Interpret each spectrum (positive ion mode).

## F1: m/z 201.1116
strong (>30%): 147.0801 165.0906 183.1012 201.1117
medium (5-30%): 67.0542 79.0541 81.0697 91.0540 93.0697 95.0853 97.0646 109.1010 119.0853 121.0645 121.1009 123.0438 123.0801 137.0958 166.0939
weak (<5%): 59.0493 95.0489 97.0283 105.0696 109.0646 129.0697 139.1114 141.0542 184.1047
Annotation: C10H17O4+; most likely C10H16O4 as [M+H]+. No structure assigned. (p = 0.92). It comes off at 1.9 min.
Assigned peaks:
- 67.0542: C5H7+
- 79.0541: C6H7+
- 81.0697: C6H9+
- 91.0540: C7H7+
- 93.0697: C7H9+
- 95.0853: C7H11+
- 97.0646: C6H9O+
- 109.1010: C8H13+
- 119.0853: C9H11+
- 121.0645: C8H9O+
- 121.1009: C9H13+
- 123.0438: C7H7O2+
- 123.0801: C8H11O+
- 137.0958: C9H13O+
- 147.0801: C10H11O+
- 165.0906: C10H13O2+
- 183.1012: C10H15O3+
- 201.1117: C10H17O4+ precursor

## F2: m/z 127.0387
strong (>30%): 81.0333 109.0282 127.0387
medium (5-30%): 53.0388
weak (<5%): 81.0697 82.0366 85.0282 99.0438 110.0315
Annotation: Ion formula C6H7O3+; adduct and structure open. (p = 1.00). It comes off at 1.9 min.
Assigned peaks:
- 53.0388: C4H5+
- 81.0333: C5H5O+
- 85.0282: C4H5O2+
- 109.0282: C6H5O2+
- 127.0387: C6H7O3+ precursor

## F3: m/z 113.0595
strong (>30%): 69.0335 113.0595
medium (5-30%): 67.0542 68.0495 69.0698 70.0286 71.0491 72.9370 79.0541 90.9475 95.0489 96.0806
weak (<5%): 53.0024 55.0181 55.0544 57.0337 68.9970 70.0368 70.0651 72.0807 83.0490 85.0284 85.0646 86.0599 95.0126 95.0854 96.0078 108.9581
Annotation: Ion formula C6H9O2+; adduct and structure open. (p = 1.00). It comes off at 1.9 min.
Assigned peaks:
- 57.0337: C3H5O+
- 67.0542: C5H7+
- 68.9970: C3HO2+
- 69.0335: C4H5O+
- 69.0698: C5H9+
- 71.0491: C4H7O+
- 85.0284: C4H5O2+
- 85.0646: C5H9O+
- 95.0489: C6H7O+
- 113.0595: C6H9O2+ precursor
Structure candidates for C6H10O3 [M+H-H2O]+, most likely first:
- (Hydroxyethyl)methacrylate, C=C(C)C(=O)OCCO (0.14)
- other (0.86)

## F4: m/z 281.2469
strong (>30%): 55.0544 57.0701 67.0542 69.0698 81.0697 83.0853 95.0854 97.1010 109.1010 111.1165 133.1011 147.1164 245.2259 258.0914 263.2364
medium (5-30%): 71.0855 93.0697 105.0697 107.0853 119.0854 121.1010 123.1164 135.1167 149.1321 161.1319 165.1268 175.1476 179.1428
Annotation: Ion formula C18H33O2+; adduct and structure open. Class: Fatty Acyls. (p = 1.00). It comes off at 1.9 min.
Assigned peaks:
- 55.0544: C4H7+
- 57.0701: C4H9+
- 67.0542: C5H7+
- 69.0698: C5H9+
- 71.0855: C5H11+
- 81.0697: C6H9+
- 83.0853: C6H11+
- 93.0697: C7H9+
- 95.0854: C7H11+
- 97.1010: C7H13+
- 105.0697: C8H9+
- 107.0853: C8H11+
- 109.1010: C8H13+
- 111.1165: C8H15+
- 119.0854: C9H11+
- 121.1010: C9H13+
- 123.1164: C9H15+
- 133.1011: C10H13+
- 135.1167: C10H15+
- 147.1164: C11H15+
- 149.1321: C11H17+
- 165.1268: C11H17O+
- 179.1428: C12H19O+
- 245.2259: C18H29+
- 263.2364: C18H31O+

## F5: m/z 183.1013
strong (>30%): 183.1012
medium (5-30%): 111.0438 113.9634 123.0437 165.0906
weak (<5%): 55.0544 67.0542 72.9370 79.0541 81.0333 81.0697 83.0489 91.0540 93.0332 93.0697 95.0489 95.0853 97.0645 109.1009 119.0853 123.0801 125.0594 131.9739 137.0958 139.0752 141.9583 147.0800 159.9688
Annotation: Ion formula C10H15O3+; adduct and structure open. (p = 1.00). It comes off at 1.9 min.
Assigned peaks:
- 55.0544: C4H7+
- 67.0542: C5H7+
- 79.0541: C6H7+
- 81.0333: C5H5O+
- 81.0697: C6H9+
- 83.0489: C5H7O+
- 91.0540: C7H7+
- 93.0332: C6H5O+
- 93.0697: C7H9+
- 95.0489: C6H7O+
- 95.0853: C7H11+
- 97.0645: C6H9O+
- 109.1009: C8H13+
- 111.0438: C6H7O2+
- 119.0853: C9H11+
- 123.0437: C7H7O2+
- 123.0801: C8H11O+
- 125.0594: C7H9O2+
- 137.0958: C9H13O+
- 139.0752: C8H11O2+
- 147.0800: C10H11O+
- 165.0906: C10H13O2+
- 183.1012: C10H15O3+ precursor

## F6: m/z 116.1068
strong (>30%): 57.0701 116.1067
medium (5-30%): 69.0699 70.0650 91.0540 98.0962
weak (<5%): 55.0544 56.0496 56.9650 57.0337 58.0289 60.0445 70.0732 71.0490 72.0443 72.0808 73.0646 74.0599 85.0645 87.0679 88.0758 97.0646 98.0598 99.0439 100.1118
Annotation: Ion formula C6H14NO+; adduct and structure open. (p = 1.00). It comes off at 2.0 min.
Assigned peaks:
- 57.0337: C3H5O+
- 57.0701: C4H9+
- 69.0699: C5H9+
- 70.0650: C4H8N+
- 71.0490: C4H7O+
- 73.0646: C4H9O+
- 88.0758: C4H10NO+
- 98.0962: C6H12N+
- 116.1067: C6H14NO+ precursor

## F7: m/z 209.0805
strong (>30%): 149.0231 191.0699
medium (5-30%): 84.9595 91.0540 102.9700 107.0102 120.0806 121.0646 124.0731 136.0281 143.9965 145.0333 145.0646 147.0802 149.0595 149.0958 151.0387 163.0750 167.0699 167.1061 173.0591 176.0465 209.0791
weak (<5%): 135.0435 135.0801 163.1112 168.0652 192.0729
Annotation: Ion formula C11H13O4+; adduct and structure open. (p = 1.00). It comes off at 2.0 min.
Assigned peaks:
- 91.0540: C7H7+
- 121.0646: C8H9O+
- 135.0435: C8H7O2+
- 135.0801: C9H11O+
- 145.0646: C10H9O+
- 147.0802: C10H11O+
- 149.0231: C8H5O3+
- 149.0595: C9H9O2+
- 151.0387: C8H7O3+
- 163.0750: C10H11O2+
- 167.0699: C9H11O3+
- 173.0591: C11H9O2+
- 176.0465: C10H8O3+•
- 191.0699: C11H11O3+
- 209.0791: C11H13O4+ precursor
Structure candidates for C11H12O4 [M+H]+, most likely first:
- 6-Methoxymellein, COc1cc(O)c2c(c1)CC(C)OC2=O (0.05)
- Dihydroallovisnaginone, COc1cc2c(c(O)c1C(C)=O)CCO2 (0.04)
- Xialenone D, C=CCC1=C(O)C(=O)C2(O)CCC(=O)C12 (0.04)
- other (0.87)

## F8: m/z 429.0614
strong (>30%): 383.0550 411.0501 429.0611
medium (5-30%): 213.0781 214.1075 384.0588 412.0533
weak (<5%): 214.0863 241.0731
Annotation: Not annotated. It comes off at 2.0 min.

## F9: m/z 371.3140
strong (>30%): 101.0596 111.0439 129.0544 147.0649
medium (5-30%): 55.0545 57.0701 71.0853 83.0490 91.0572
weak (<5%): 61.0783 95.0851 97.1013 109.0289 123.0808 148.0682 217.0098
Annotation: Neutral formula C22H42O4 ([M+H]+); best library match Di(2-ethylhexyl) adipate, SMILES CCCCC(CC)COC(=O)CCCCC(=O)OCC(CC)CCCC. (Lipids and lipid-like molecules > Fatty Acyls). It comes off at 2.0 min.
Assigned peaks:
- 55.0545: C4H7+
- 57.0701: C4H9+ from *CCCC
- 71.0853: C5H11+
- 83.0490: C5H7O+
- 101.0596: C5H9O2+
- 111.0439: C6H7O2+
- 129.0544: C6H9O3+
- 147.0649: C6H11O4+

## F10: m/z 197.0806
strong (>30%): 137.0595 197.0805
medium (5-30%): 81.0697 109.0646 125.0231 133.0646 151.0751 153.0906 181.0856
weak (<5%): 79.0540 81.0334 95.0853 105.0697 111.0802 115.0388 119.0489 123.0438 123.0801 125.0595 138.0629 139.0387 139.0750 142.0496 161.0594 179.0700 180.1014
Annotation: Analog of Terrein (CCCC1CC(=O)C(=O)C1=O); mass difference +42.0106, +C2H2O. Ion C10H13O4+, neutral C10H12O4. The link is tentative. It comes off at 2.0 min.
Assigned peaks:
- 79.0540: C6H7+
- 81.0697: C6H9+
- 109.0646: C7H9O+
- 119.0489: C8H7O+
- 123.0801: C8H11O+
- 133.0646: C9H9O+
- 137.0595: C8H9O2+
- 151.0751: C9H11O2+
- 161.0594: C10H9O2+
- 179.0700: C10H11O3+
- 197.0805: C10H13O4+ precursor

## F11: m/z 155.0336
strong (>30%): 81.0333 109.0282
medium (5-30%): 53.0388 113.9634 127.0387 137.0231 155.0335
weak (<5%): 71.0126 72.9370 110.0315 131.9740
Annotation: Ion formula C7H7O4+; adduct and structure open. (p = 1.00). It comes off at 2.1 min.
Assigned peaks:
- 53.0388: C4H5+
- 71.0126: C3H3O2+
- 81.0333: C5H5O+
- 109.0282: C6H5O2+
- 127.0387: C6H7O3+
- 137.0231: C7H5O3+
- 155.0335: C7H7O4+ precursor

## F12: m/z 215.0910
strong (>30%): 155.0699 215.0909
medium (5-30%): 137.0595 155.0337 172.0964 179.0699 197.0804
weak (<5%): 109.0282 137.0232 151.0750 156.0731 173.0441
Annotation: C10H15O5+; most likely C10H14O5 as [M+H]+. No structure assigned. (p = 0.93). It comes off at 2.1 min.
Assigned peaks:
- 137.0595: C8H9O2+
- 151.0750: C9H11O2+
- 155.0337: C7H7O4+
- 155.0699: C8H11O3+
- 179.0699: C10H11O3+
- 197.0804: C10H13O4+
- 215.0909: C10H15O5+ precursor

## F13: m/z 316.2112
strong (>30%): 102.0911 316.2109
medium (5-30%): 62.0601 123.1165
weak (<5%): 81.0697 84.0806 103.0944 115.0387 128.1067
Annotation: C16H30NO5+; most likely C16H29NO5 as [M+H]+. No structure assigned. Class: Fatty Acyls. (p = 0.92). It comes off at 2.1 min.
Assigned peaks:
- 62.0601: C2H8NO+
- 81.0697: C6H9+
- 102.0911: C5H12NO+
- 123.1165: C9H15+
- 316.2109: C16H30NO5+ precursor
Structure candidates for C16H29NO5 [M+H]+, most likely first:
- COC(=O)CCC(=O)OCCN1C(C)(C)CC(O)CC1(C)C (0.11)
- CC1(C)CC(OC(=O)CCCC(=O)O)CC(C)(C)N1CCO (in silico) (0.03)
- COC(=O)CCC(=O)OC1CC(C)(C)N(CCO)C(C)(C)C1 (in silico) (0.03)
- other (0.83)

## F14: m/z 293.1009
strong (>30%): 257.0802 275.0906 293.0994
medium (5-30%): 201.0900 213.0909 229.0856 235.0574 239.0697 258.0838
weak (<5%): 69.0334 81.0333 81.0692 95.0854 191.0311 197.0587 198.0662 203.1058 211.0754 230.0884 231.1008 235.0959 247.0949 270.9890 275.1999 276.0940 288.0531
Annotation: Level 3: C15H16O6 | [M+H]+ | Altenuene or isomer | COc1cc(O)c2c(c1)C1=CC(O)C(O)CC1(C)OC2=O. Belongs to Organoheterocyclic compounds / Benzopyrans. It comes off at 2.1 min.
Assigned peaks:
- 69.0334: C4H5O+
- 203.1058: C13H15O2+
- 213.0909: C14H13O2+
- 229.0856: C14H13O3+
- 231.1008: C14H15O3+
- 239.0697: C15H11O3+
- 257.0802: C15H13O4+
- 275.0906: C15H15O5+
- 293.0994: C15H17O6+ precursor

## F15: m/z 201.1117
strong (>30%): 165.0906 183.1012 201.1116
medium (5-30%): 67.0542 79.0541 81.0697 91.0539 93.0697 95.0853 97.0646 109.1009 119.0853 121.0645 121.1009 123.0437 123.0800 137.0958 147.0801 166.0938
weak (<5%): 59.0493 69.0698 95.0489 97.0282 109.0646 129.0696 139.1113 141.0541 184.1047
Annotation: C10H17O4+; most likely C10H16O4 as [M+H]+. No structure assigned. (p = 0.92). It comes off at 2.1 min.
Assigned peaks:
- 67.0542: C5H7+
- 79.0541: C6H7+
- 81.0697: C6H9+
- 91.0539: C7H7+
- 93.0697: C7H9+
- 95.0853: C7H11+
- 97.0646: C6H9O+
- 109.1009: C8H13+
- 119.0853: C9H11+
- 121.0645: C8H9O+
- 121.1009: C9H13+
- 123.0437: C7H7O2+
- 123.0800: C8H11O+
- 137.0958: C9H13O+
- 141.0541: C7H9O3+
- 147.0801: C10H11O+
- 165.0906: C10H13O2+
- 183.1012: C10H15O3+
- 201.1116: C10H17O4+ precursor

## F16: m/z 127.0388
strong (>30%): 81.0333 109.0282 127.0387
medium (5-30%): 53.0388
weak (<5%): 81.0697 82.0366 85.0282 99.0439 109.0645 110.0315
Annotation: Ion formula C6H7O3+; adduct and structure open. (p = 1.00). It comes off at 2.1 min.
Assigned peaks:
- 53.0388: C4H5+
- 81.0333: C5H5O+
- 85.0282: C4H5O2+
- 109.0282: C6H5O2+
- 127.0387: C6H7O3+ precursor

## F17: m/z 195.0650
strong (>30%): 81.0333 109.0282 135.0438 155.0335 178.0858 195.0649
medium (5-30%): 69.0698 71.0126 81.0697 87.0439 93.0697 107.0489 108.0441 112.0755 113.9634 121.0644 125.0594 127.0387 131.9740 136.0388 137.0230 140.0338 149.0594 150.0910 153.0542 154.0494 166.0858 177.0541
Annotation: Ion formula C10H11O4+; adduct and structure open. (p = 1.00). It comes off at 2.1 min.
Assigned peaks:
- 71.0126: C3H3O2+
- 81.0333: C5H5O+
- 81.0697: C6H9+
- 87.0439: C4H7O2+
- 93.0697: C7H9+
- 107.0489: C7H7O+
- 109.0282: C6H5O2+
- 121.0644: C8H9O+
- 125.0594: C7H9O2+
- 127.0387: C6H7O3+
- 135.0438: C8H7O2+
- 137.0230: C7H5O3+
- 149.0594: C9H9O2+
- 153.0542: C8H9O3+
- 155.0335: C7H7O4+
- 177.0541: C10H9O3+
- 195.0649: C10H11O4+ precursor

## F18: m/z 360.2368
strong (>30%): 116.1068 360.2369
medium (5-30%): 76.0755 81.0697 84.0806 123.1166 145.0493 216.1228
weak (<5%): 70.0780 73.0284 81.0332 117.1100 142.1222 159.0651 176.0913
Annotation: C18H34NO6+; most likely C18H33NO6 as [M+H]+. No structure assigned. (p = 0.95). It comes off at 2.1 min.
Assigned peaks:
- 73.0284: C3H5O2+
- 76.0755: C3H10NO+
- 81.0697: C6H9+
- 84.0806: C5H10N+
- 116.1068: C6H14NO+
- 123.1166: C9H15+
- 142.1222: C8H16NO+
- 145.0493: C6H9O4+
- 216.1228: C10H18NO4+
- 360.2369: C18H34NO6+ precursor

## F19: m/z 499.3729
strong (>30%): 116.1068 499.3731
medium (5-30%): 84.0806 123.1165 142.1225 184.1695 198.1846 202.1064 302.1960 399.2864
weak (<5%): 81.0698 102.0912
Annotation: C27H51N2O6+; most likely C27H50N2O6 as [M+H]+. No structure assigned. (p = 0.94). It comes off at 2.1 min.
Assigned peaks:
- 81.0698: C6H9+
- 84.0806: C5H10N+
- 116.1068: C6H14NO+
- 123.1165: C9H15+
- 142.1225: C8H16NO+
- 184.1695: C11H22NO+
- 198.1846: C12H24NO+
- 202.1064: C9H16NO4+
- 302.1960: C15H28NO5+
- 499.3731: C27H51N2O6+ precursor

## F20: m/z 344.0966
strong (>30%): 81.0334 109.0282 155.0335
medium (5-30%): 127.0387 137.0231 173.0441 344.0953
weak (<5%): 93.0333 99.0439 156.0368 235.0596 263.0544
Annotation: Ion formula C14H18NO9+; adduct and structure open. (p = 0.98). It comes off at 2.1 min.
Assigned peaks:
- 81.0334: C5H5O+
- 109.0282: C6H5O2+
- 127.0387: C6H7O3+
- 137.0231: C7H5O3+
- 155.0335: C7H7O4+
- 173.0441: C7H9O5+
- 344.0953: C14H18NO9+ precursor

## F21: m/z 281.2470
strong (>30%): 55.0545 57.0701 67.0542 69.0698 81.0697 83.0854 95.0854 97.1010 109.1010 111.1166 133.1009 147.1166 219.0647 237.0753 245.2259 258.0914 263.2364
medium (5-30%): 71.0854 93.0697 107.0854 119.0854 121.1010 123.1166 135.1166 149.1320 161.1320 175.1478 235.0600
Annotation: Ion formula C18H33O2+; adduct and structure open. Class: Fatty Acyls. (p = 1.00). It comes off at 2.1 min.
Assigned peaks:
- 55.0545: C4H7+
- 57.0701: C4H9+
- 67.0542: C5H7+
- 69.0698: C5H9+
- 71.0854: C5H11+
- 81.0697: C6H9+
- 83.0854: C6H11+
- 93.0697: C7H9+
- 95.0854: C7H11+
- 97.1010: C7H13+
- 107.0854: C8H11+
- 109.1010: C8H13+
- 111.1166: C8H15+
- 119.0854: C9H11+
- 121.1010: C9H13+
- 123.1166: C9H15+
- 133.1009: C10H13+
- 135.1166: C10H15+
- 147.1166: C11H15+
- 149.1320: C11H17+
- 245.2259: C18H29+
- 263.2364: C18H31O+

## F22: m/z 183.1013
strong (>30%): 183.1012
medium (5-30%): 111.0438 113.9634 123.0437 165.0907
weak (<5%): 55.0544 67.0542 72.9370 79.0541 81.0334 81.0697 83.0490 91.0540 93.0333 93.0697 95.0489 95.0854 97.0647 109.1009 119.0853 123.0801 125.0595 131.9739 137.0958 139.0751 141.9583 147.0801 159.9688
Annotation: Ion formula C10H15O3+; adduct and structure open. (p = 1.00). It comes off at 2.1 min.
Assigned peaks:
- 55.0544: C4H7+
- 67.0542: C5H7+
- 79.0541: C6H7+
- 81.0334: C5H5O+
- 81.0697: C6H9+
- 83.0490: C5H7O+
- 91.0540: C7H7+
- 93.0333: C6H5O+
- 93.0697: C7H9+
- 95.0489: C6H7O+
- 95.0854: C7H11+
- 97.0647: C6H9O+
- 109.1009: C8H13+
- 111.0438: C6H7O2+
- 119.0853: C9H11+
- 123.0437: C7H7O2+
- 123.0801: C8H11O+
- 125.0595: C7H9O2+
- 137.0958: C9H13O+
- 139.0751: C8H11O2+
- 147.0801: C10H11O+
- 165.0907: C10H13O2+
- 183.1012: C10H15O3+ precursor

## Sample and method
Organism or sample type: Alternaria
Acquired on: Q Exactive
Preparation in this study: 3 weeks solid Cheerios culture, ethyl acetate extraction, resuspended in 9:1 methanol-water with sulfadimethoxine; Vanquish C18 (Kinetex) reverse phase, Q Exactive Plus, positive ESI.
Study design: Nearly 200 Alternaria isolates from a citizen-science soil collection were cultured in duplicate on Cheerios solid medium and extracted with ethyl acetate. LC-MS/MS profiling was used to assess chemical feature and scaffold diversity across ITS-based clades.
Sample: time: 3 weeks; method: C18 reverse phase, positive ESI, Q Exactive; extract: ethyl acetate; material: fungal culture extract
Data set: Chemical and Genetic Fungal Diversity
